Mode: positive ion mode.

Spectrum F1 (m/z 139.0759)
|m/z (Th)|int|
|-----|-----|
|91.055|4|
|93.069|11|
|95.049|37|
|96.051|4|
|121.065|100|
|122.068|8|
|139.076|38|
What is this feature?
Likely formula C8H10O2 ([M+H]+, ion C8H11O2+). Confidence 0.97. Observed at 2.9 min.
Annotated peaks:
- 93.069: C7H9+ (CH2O2 lost)
- 95.049: C6H7O+ (C2H4O lost)
- 121.065: C8H9O+ (H2O lost)
- 139.076: precursor

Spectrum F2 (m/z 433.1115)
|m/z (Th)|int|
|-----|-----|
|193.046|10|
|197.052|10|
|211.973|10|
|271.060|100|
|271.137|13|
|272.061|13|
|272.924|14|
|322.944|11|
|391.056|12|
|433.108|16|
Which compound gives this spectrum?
The ion is C21H21O10+. Confidence 0.93. Observed at 3.0 min.
Annotated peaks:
- 271.060: C15H11O5+ (C6H10O5 lost)
- 433.108: precursor

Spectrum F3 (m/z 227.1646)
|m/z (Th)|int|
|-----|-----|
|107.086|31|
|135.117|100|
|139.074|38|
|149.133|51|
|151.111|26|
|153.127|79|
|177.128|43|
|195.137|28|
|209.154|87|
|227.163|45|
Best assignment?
The ion is C13H23O3+. Confidence 1.00. Observed at 5.4 min.
Annotated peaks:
- 107.086: C8H11+ (C5H12O3 lost)
- 135.117: C10H15+ (C3H8O3 lost)
- 149.133: C11H17+ (C2H6O3 lost)
- 151.111: C10H15O+ (C3H8O2 lost)
- 153.127: C10H17O+ (C3H6O2 lost)
- 177.128: C12H17O+ (CH6O2 lost)
- 195.137: C12H19O2+ (CH4O lost)
- 209.154: C13H21O2+ (H2O lost)
- 227.163: precursor

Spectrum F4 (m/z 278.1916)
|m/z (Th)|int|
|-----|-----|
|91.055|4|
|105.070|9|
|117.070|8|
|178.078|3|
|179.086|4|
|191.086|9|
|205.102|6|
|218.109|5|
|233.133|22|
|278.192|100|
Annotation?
The ion is C20H24N+. Class: Dibenzocycloheptenes. Confidence 1.00. Observed at 4.2 min.
Annotated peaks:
- 91.055: C7H7+ (C13H17N lost)
- 105.070: C8H9+ (C12H15N lost)
- 117.070: C9H9+ (C11H15N lost)
- 179.086: C14H11+ (C6H13N lost)
- 191.086: C15H11+ (C5H13N lost)
- 205.102: C16H13+ (C4H11N lost)
- 233.133: C18H17+ (C2H7N lost)
- 278.192: precursor

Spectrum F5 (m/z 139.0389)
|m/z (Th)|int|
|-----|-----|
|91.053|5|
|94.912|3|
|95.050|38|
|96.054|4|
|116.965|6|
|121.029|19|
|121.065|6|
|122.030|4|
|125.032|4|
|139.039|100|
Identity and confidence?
The ion is C7H7O3+. May be an in-source fragment. Confidence 0.97. Observed at 4.4 min.
Annotated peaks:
- 95.050: C6H7O+ (CO2 lost)
- 121.029: C7H5O2+ (H2O lost)
- 139.039: precursor

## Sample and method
Species named by the depositors: Homo sapiens
MS platform: maXis
Sample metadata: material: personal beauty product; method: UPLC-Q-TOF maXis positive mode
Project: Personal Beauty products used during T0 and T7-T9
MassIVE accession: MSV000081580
